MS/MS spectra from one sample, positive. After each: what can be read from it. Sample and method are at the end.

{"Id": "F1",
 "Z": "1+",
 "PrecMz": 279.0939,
 "peak_list": {"201.0477": [100, "C12H10OP+ (piece *P(=O)(c1ccccc1)c1ccccc1)"],"279.0937": [45, "C18H16OP+ (precursor)"],"128.0658": 20,"184.0394": 16,"202.0516": 13,"154.0769": 12,"183.0372": 11,"146.0724": 9,"96.0707": 8,"127.0535": 7,"160.9483": 7,"154.8489": 7,"160.1175": 7,"205.1737": 7}}
ID: [M+H]+ of C18H15OP: Triphenylphosphine oxide, O=P(c1ccccc1)(c1ccccc1)c1ccccc1. Class: Benzene and substituted derivatives. Observed at 486 s. Energy setting: 15.
Chance of each structure for C18H15OP [M+H]+: Triphenylphosphine oxide, O=P(c1ccccc1)(c1ccccc1)c1ccccc1 100%; not listed 0%

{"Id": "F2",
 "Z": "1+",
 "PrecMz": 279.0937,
 "peak_list": {"279.0937": [100, "C18H16OP+ (precursor)"],"201.0463": [63, "C12H10OP+ (piece *P(=O)(c1ccccc1)c1ccccc1)"],"173.0508": 39,"171.0364": 23,"202.0518": 18,"129.0701": 14,"183.0349": 11,"184.0398": 10,"183.0443": 10,"153.0752": 9,"125.1059": 8,"151.0095": 7,"183.0717": 7,"174.9661": 7}}
ID: [M+H]+ of C18H15OP: Triphenylphosphine oxide, O=P(c1ccccc1)(c1ccccc1)c1ccccc1. Class: Benzene and substituted derivatives. Observed at 496 s. Energy setting: 15.
Chance of each structure for C18H15OP [M+H]+: Triphenylphosphine oxide, O=P(c1ccccc1)(c1ccccc1)c1ccccc1 100%; not listed 0%

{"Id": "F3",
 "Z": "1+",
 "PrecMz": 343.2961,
 "peak_list": {"240.2332": [100, "C15H30NO+"],"241.2335": 14,"226.2170": [9, "C14H28NO+"],"241.2386": 8,"242.2435": 3,"326.2248": 3,"95.0873": 2,"109.0999": 2,"183.1770": 2,"262.1251": 1,"73.8788": 1,"127.0203": 1,"81.9440": 1}}
ID: Ion formula C19H39N2O3+; adduct and structure open. Class: Carboxylic acids and derivatives. Observed at 589 s. Energy setting: 15.

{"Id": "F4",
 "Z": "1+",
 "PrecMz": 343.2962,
 "peak_list": {"240.2319": [100, "C15H30NO+"],"241.2351": 23,"123.9001": 18,"226.2185": 11,"291.7217": 2,"183.1786": 2,"214.1691": 2,"226.2081": 2,"261.1046": 2,"95.0868": 1,"165.1650": 1,"229.0844": 1,"167.0562": 1,"204.0262": 1}}
ID: Ion formula C19H39N2O3+; adduct and structure open. Class: Carboxylic acids and derivatives. Observed at 599 s. Energy setting: 15.

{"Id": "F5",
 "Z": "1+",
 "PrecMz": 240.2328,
 "peak_list": {"240.2329": [100, "C15H30NO+ (precursor)"],"110.1091": 8,"186.1914": 7,"123.1178": [5, "C9H15+"]}}
ID: Ion formula C15H30NO+; adduct and structure open. Possibly formed in the source. Observed at 600 s. Energy setting: 15.

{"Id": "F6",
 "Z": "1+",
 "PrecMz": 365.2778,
 "peak_list": {"307.2729": 100,"240.2338": [57, "C15H30NO+"],"365.2801": [42, "C19H38N2NaO3+ (precursor)"],"262.2164": [30, "C17H28NO+"],"126.0509": [21, "C4H9NNaO2+"],"263.2170": 19,"291.2435": [15, "C18H31N2O+ (loss of CH7NaO2)"],"262.2111": [14, "C15H29NNaO+"],"350.2638": 12,"126.0548": [9, "C6H8NO2+"],"308.2740": 8,"266.0795": 8,"350.1807": 8,"192.9818": 7}}
ID: [M+Na]+ of C19H38N2O3: Lauramidopropyl betaine, CCCCCCCCCCCC(=O)NCCC[N+](C)(C)CC(=O)[O-], or an isomer much like it. Class: Carboxylic acids and derivatives. Observed at 600 s. Energy setting: 15.
Chance of each structure for C19H38N2O3 [M+Na]+: Lauramidopropyl betaine, CCCCCCCCCCCC(=O)NCCC[N+](C)(C)CC(=O)[O-] 91%; not listed 9%

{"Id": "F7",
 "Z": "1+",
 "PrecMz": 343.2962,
 "peak_list": {"240.2318": [100, "C15H30NO+"],"241.2350": 22,"227.2173": 5,"257.2680": 3,"242.1385": 3,"183.1781": 2,"241.2594": 2,"257.0366": 2,"109.1022": 1,"327.2439": 1,"67.0544": 1,"85.0296": 1,"297.9986": 1,"226.2167": 1}}
ID: Ion formula C19H39N2O3+; adduct and structure open. Class: Carboxylic acids and derivatives. Observed at 600 s. Energy setting: 15.

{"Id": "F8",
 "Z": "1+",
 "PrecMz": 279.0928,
 "peak_list": {"201.0462": [100, "C12H10OP+ (piece *P(=O)(c1ccccc1)c1ccccc1)"],"279.0946": [31, "C18H16OP+ (precursor)"],"171.0364": 9,"128.0611": 9,"231.1557": 9,"141.8140": 8,"90.0726": 7,"166.2140": 7,"154.0780": 6,"159.8128": 6,"174.0532": 4,"77.0371": 4,"173.0482": 4,"202.0569": 3}}
ID: [M+H]+ of C18H15OP: Triphenylphosphine oxide, O=P(c1ccccc1)(c1ccccc1)c1ccccc1. Class: Benzene and substituted derivatives. Observed at 602 s. Energy setting: 15.
Chance of each structure for C18H15OP [M+H]+: Triphenylphosphine oxide, O=P(c1ccccc1)(c1ccccc1)c1ccccc1 100%; not listed 0%

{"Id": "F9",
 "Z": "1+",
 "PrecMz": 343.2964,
 "peak_list": {"240.2325": [100, "C15H30NO+"],"226.2191": 28,"241.2357": 17,"316.1588": 4,"95.0871": 3,"192.9820": 2,"143.0185": 2,"289.1572": 2,"135.1124": 2,"124.1180": 2,"285.1425": 2,"330.1775": 2,"87.0631": 2,"279.2210": 2}}
ID: Ion formula C19H39N2O3+; adduct and structure open. Class: Carboxylic acids and derivatives. Observed at 609 s. Energy setting: 15.

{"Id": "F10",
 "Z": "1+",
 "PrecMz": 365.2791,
 "peak_list": {"307.2738": 100,"240.2285": [60, "C15H30NO+"],"365.2744": [50, "C19H38N2NaO3+ (precursor)"],"334.0186": 19,"308.2708": 16,"314.1755": 11,"263.2230": 10,"192.0839": 9,"323.1861": 8,"126.0502": [8, "C4H9NNaO2+"],"262.2151": 6}}
ID: [M+Na]+ of C19H38N2O3: Lauramidopropyl betaine, CCCCCCCCCCCC(=O)NCCC[N+](C)(C)CC(=O)[O-], or an isomer much like it. Class: Carboxylic acids and derivatives. Observed at 610 s. Energy setting: 15.
Chance of each structure for C19H38N2O3 [M+Na]+: Lauramidopropyl betaine, CCCCCCCCCCCC(=O)NCCC[N+](C)(C)CC(=O)[O-] 93%; not listed 7%

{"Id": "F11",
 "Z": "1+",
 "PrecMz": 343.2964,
 "peak_list": {"240.2331": [100, "C15H30NO+"],"241.2331": 20,"226.2144": [15, "C14H28NO+"],"226.2211": 6,"183.1791": 4,"259.2197": 4,"116.9164": 3,"95.0834": 2,"81.0706": 2,"182.9386": 2,"82.0734": 2,"266.0211": 2,"102.9678": 2,"109.1017": 1}}
ID: Ion formula C19H39N2O3+; adduct and structure open. Class: Carboxylic acids and derivatives. Observed at 610 s. Energy setting: 15.

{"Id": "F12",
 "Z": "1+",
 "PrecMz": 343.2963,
 "peak_list": {"240.2323": [100, "C15H30NO+"],"241.2358": 31,"67.0555": 4,"78.9853": 3,"287.0605": 3,"334.1490": 3,"145.0316": 3,"71.0855": 2,"332.0932": 2,"240.1244": 2,"176.0692": 2,"241.8433": 2,"109.1045": 2,"332.4002": 2}}
ID: Ion formula C19H39N2O3+; adduct and structure open. Class: Carboxylic acids and derivatives. Observed at 619 s. Energy setting: 15.

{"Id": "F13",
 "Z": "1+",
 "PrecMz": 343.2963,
 "peak_list": {"240.2339": [100, "C15H30NO+"],"241.2376": 8,"95.0843": [4, "C7H11+"],"121.0331": 4,"226.2212": 3,"242.2392": 3,"329.1040": 3,"226.2269": 3,"226.2108": 2,"328.2365": 2,"185.0770": 2,"238.1700": 2,"283.1812": 2,"239.2480": 2}}
ID: Ion formula C19H39N2O3+; adduct and structure open. Class: Carboxylic acids and derivatives. Observed at 620 s. Energy setting: 15.

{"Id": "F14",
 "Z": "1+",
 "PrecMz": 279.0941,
 "peak_list": {"201.0466": [100, "C12H10OP+ (piece *P(=O)(c1ccccc1)c1ccccc1)"],"279.0955": [57, "C18H16OP+ (precursor)"],"124.0041": 13,"261.9466": 11,"200.9863": 9,"160.2099": 7,"141.0726": 6,"165.1681": 5,"133.0222": 5,"154.0809": 5,"219.0589": 4,"219.1148": 4,"171.0337": 4,"213.0431": 3}}
ID: [M+H]+ of C18H15OP: Triphenylphosphine oxide, O=P(c1ccccc1)(c1ccccc1)c1ccccc1. Class: Benzene and substituted derivatives. Observed at 644 s. Energy setting: 15.
Chance of each structure for C18H15OP [M+H]+: Triphenylphosphine oxide, O=P(c1ccccc1)(c1ccccc1)c1ccccc1 100%; not listed 0%

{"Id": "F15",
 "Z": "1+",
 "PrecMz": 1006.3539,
 "peak_list": {"499.3564": 100,"1006.3530": [59, "C37H67N7O17P3S+ (precursor)"],"428.0377": 23,"500.3529": 14,"500.3630": 13,"261.1269": 12,"283.9924": 10,"136.0631": 9,"501.3519": 9,"397.2868": 8,"159.0597": [6, "C6H11N2OS+"],"932.7236": 6,"580.3279": 5,"330.0653": 5}}
ID: [M+H]+ of C37H66N7O17P3S: Palmityl-CoA, CCCCCCCCCCCCCCCC(=O)SCCNC(=O)CCNC(=O)C(O)C(C)(C)COP(=O)(O)OP(=O)(O)OCC1OC(n2cnc3c(N)ncnc32)C(O)C1OP(=O)(O)O, or an isomer much like it. Class: Fatty Acyls. Observed at 661 s. Energy setting: 15.
Chance of each structure for C37H66N7O17P3S [M+H]+: Palmityl-CoA, CCCCCCCCCCCCCCCC(=O)SCCNC(=O)CCNC(=O)C(O)C(C)(C)COP(=O)(O)OP(=O)(O)OCC1OC(n2cnc3c(N)ncnc32)C(O)C1OP(=O)(O)O 22%; methylpentadecanoyl-CoA, CCCCCCCCCCCCCC(C)C(=O)SCCNC(=O)CCNC(=O)C(O)C(C)(C)COP(=O)(O)OP(=O)(O)OCC1OC(n2cnc3c(N)ncnc32)C(O)C1OP(=O)(O)O 7%; CCCCCCCCCC(C)CCCCC(=O)SCCNC(=O)CCNC(=O)C(O)C(C)(C)COP(=O)(O)OP(=O)(O)OCC1OC(n2cnc3c(N)ncnc32)C(O)C1OP(=O)(O)O 4%; CCCC(C)CCCCCCCCCCC(=O)SCCNC(=O)CCNC(=O)C(O)C(C)(C)COP(=O)(O)OP(=O)(O)OCC1OC(n2cnc3c(N)ncnc32)C(O)C1OP(=O)(O)O 3%; not listed 64%

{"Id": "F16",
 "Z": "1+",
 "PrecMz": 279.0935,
 "peak_list": {"201.0476": [100, "C12H10OP+ (piece *P(=O)(c1ccccc1)c1ccccc1)"],"279.0942": [54, "C18H16OP+ (precursor)"],"202.0544": 16,"179.9357": 11,"234.0105": 11,"183.0357": 9,"202.0472": 9,"136.0768": 9,"128.0582": 8,"251.2066": 8,"227.8424": 7,"173.0546": 7,"143.8462": 6,"272.1302": 6}}
ID: [M+H]+ of C18H15OP: Triphenylphosphine oxide, O=P(c1ccccc1)(c1ccccc1)c1ccccc1. Class: Benzene and substituted derivatives. Observed at 665 s. Energy setting: 15.
Chance of each structure for C18H15OP [M+H]+: Triphenylphosphine oxide, O=P(c1ccccc1)(c1ccccc1)c1ccccc1 100%; not listed 0%

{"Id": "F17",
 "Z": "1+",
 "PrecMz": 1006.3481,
 "peak_list": {"499.3553": 100,"1006.3572": [48, "C37H67N7O17P3S+ (precursor)"],"428.0352": 25,"500.3569": 24,"1006.3351": 19,"136.0610": 14,"965.3280": [12, "C35H64N6O17P3S+ (loss of C2H3N)"],"992.7878": 12,"501.3573": 12,"194.8368": 11,"397.2850": 11,"605.8971": 10,"873.1804": 10,"984.0455": 10}}
ID: [M+H]+ of C37H66N7O17P3S: Palmityl-CoA, CCCCCCCCCCCCCCCC(=O)SCCNC(=O)CCNC(=O)C(O)C(C)(C)COP(=O)(O)OP(=O)(O)OCC1OC(n2cnc3c(N)ncnc32)C(O)C1OP(=O)(O)O, or an isomer much like it. Class: Fatty Acyls. Observed at 673 s. Energy setting: 15.
Chance of each structure for C37H66N7O17P3S [M+H]+: Palmityl-CoA, CCCCCCCCCCCCCCCC(=O)SCCNC(=O)CCNC(=O)C(O)C(C)(C)COP(=O)(O)OP(=O)(O)OCC1OC(n2cnc3c(N)ncnc32)C(O)C1OP(=O)(O)O 32%; methylpentadecanoyl-CoA, CCCCCCCCCCCCCC(C)C(=O)SCCNC(=O)CCNC(=O)C(O)C(C)(C)COP(=O)(O)OP(=O)(O)OCC1OC(n2cnc3c(N)ncnc32)C(O)C1OP(=O)(O)O 18%; isopalmitoyl-CoA, CC(C)CCCCCCCCCCCCC(=O)SCCNC(=O)CCNC(=O)C(O)C(C)(C)COP(=O)(O)OP(=O)(O)OCC1OC(n2cnc3c(N)ncnc32)C(O)C1OP(=O)(O)O 13%; CCCCCCCCCCCCCCC(=O)CSCCNC(=O)CCNC(=O)C(O)C(C)(C)COP(=O)(O)OP(=O)(O)OCC1OC(n2cnc3c(N)ncnc32)C(O)C1OP(=O)(O)O 4%; not listed 33%

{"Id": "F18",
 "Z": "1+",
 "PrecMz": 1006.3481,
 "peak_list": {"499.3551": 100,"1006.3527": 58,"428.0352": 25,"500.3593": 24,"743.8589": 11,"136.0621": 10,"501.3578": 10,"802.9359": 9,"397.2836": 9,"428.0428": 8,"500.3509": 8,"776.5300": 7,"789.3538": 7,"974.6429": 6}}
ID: [M+H]+ of C37H66N7O17P3S: Palmityl-CoA, CCCCCCCCCCCCCCCC(=O)SCCNC(=O)CCNC(=O)C(O)C(C)(C)COP(=O)(O)OP(=O)(O)OCC1OC(n2cnc3c(N)ncnc32)C(O)C1OP(=O)(O)O, or an isomer much like it. Class: Fatty Acyls. Observed at 673 s. Energy setting: 15.
Chance of each structure for C37H66N7O17P3S [M+H]+: Palmityl-CoA, CCCCCCCCCCCCCCCC(=O)SCCNC(=O)CCNC(=O)C(O)C(C)(C)COP(=O)(O)OP(=O)(O)OCC1OC(n2cnc3c(N)ncnc32)C(O)C1OP(=O)(O)O 45%; methylpentadecanoyl-CoA, CCCCCCCCCCCCCC(C)C(=O)SCCNC(=O)CCNC(=O)C(O)C(C)(C)COP(=O)(O)OP(=O)(O)OCC1OC(n2cnc3c(N)ncnc32)C(O)C1OP(=O)(O)O 8%; CCCCCCC(C)CCCCCCCC(=O)SCCNC(=O)CCNC(=O)C(O)C(C)(C)COP(=O)(O)OP(=O)(O)OCC1OC(n2cnc3c(N)ncnc32)C(O)C1OP(=O)(O)O 6%; isopalmitoyl-CoA, CC(C)CCCCCCCCCCCCC(=O)SCCNC(=O)CCNC(=O)C(O)C(C)(C)COP(=O)(O)OP(=O)(O)OCC1OC(n2cnc3c(N)ncnc32)C(O)C1OP(=O)(O)O 6%; CCCCCCCCCCCCC(C)CC(=O)SCCNC(=O)CCNC(=O)C(O)C(C)(C)COP(=O)(O)OP(=O)(O)OCC1OC(n2cnc3c(N)ncnc32)C(O)C1OP(=O)(O)O 5%; not listed 30%

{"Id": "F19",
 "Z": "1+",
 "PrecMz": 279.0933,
 "peak_list": {"201.0468": [100, "C12H10OP+ (piece *P(=O)(c1ccccc1)c1ccccc1)"],"279.0938": [79, "C18H16OP+ (precursor)"],"149.0229": 15,"173.0515": 11,"171.0365": 11,"93.8618": 9,"194.0166": 8,"198.9417": 7,"183.0393": 7,"133.1063": 7,"77.0402": 7,"157.8988": 6,"239.1145": 5,"144.0824": 5}}
ID: [M+H]+ of C18H15OP: Triphenylphosphine oxide, O=P(c1ccccc1)(c1ccccc1)c1ccccc1. Class: Benzene and substituted derivatives. Observed at 757 s. Energy setting: 15.
Chance of each structure for C18H15OP [M+H]+: Triphenylphosphine oxide, O=P(c1ccccc1)(c1ccccc1)c1ccccc1 93%; not listed 7%

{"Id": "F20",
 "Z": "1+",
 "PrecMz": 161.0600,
 "peak_list": {"133.0651": [100, "C9H9O+ (loss of CO)"],"118.0424": 99,"119.0465": 84,"90.0465": 72,"66.0331": 56,"113.8672": 31,"124.0665": 30,"92.0250": 28,"91.0529": [26, "C7H7+ (loss of C3H2O2)"],"118.0235": 25,"133.0697": 21}}
ID: Ion formula C10H9O2+; adduct and structure open. Observed at 843 s. Energy setting: 15.

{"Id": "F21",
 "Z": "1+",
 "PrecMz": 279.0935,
 "peak_list": {"201.0468": [100, "C12H10OP+ (piece *P(=O)(c1ccccc1)c1ccccc1)"],"279.0976": 24,"154.0769": 13,"95.0042": 10,"173.0834": 9,"173.0558": 8,"236.1298": 8,"149.0259": 8,"234.2268": 8,"271.1699": 7,"128.0619": 6,"152.0629": 5,"66.9389": 4,"221.7498": 4}}
ID: [M+H]+ of C18H15OP: Triphenylphosphine oxide, O=P(c1ccccc1)(c1ccccc1)c1ccccc1. Class: Benzene and substituted derivatives. Observed at 870 s. Energy setting: 15.
Chance of each structure for C18H15OP [M+H]+: Triphenylphosphine oxide, O=P(c1ccccc1)(c1ccccc1)c1ccccc1 100%; not listed 0%

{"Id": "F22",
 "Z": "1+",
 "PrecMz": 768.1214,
 "peak_list": {"261.1268": 100,"428.0396": 26,"768.1244": [22, "C21H37N7O16P3S+ (precursor)"],"744.1418": 22,"709.7564": 20,"216.0020": 17,"159.0596": [13, "C6H11N2OS+"],"734.5175": 11,"182.2247": 10,"489.0901": 9,"595.4323": 9,"136.0625": 9,"456.8184": [8, "C4N2O16P3S+"],"134.8742": 8}}
ID: [M+H]+ of C21H36N7O16P3S: Coenzyme a, CC(C)(COP(=O)(O)OP(=O)(O)OCC1OC(n2cnc3c(N)ncnc32)C(O)C1OP(=O)(O)O)C(O)C(=O)NCCC(=O)NCCS, or an isomer much like it. Class: Purine nucleotides. Observed at 881 s. Energy setting: 15.
Chance of each structure for C21H36N7O16P3S [M+H]+: Coenzyme a, CC(C)(COP(=O)(O)OP(=O)(O)OCC1OC(n2cnc3c(N)ncnc32)C(O)C1OP(=O)(O)O)C(O)C(=O)NCCC(=O)NCCS 32%; CC(C)(COP(=O)(O)OP(=O)(O)OCC1OC(n2cnc3c(N)ncnc32)C(OP(=O)(O)O)C1O)C(O)C(=O)NCCC(=O)NCCS 25%; CC(C)(CC(O)C(=O)NCCC(=O)NCCS)OP(=O)(O)OP(=O)(O)OCC1OC(n2cnc3c(N)ncnc32)C(O)C1OP(=O)(O)O 11%; CC(C)(COP(=O)(OCC1OC(n2cnc3c(N)ncnc32)C(O)C1OP(=O)(O)O)OP(=O)(O)O)C(O)C(=O)NCCC(=O)NCCS 4%; not listed 28%

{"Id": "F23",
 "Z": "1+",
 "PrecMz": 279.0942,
 "peak_list": {"201.0460": [100, "C12H10OP+ (piece *P(=O)(c1ccccc1)c1ccccc1)"],"204.8555": 92,"279.0944": [74, "C18H16OP+ (precursor)"],"267.2313": 28,"202.0541": 26,"171.0347": 16,"174.0568": 10,"129.0681": 9,"196.0240": 9,"256.2632": 9,"173.0547": 8,"138.0512": 7,"63.0411": 7,"231.0862": 6}}
ID: [M+H]+ of C18H15OP: Triphenylphosphine oxide, O=P(c1ccccc1)(c1ccccc1)c1ccccc1. Class: Benzene and substituted derivatives. Observed at 899 s. Energy setting: 15.
Chance of each structure for C18H15OP [M+H]+: Triphenylphosphine oxide, O=P(c1ccccc1)(c1ccccc1)c1ccccc1 92%; not listed 8%

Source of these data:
Mass spectrometer: Waters SYNAPT G2-S
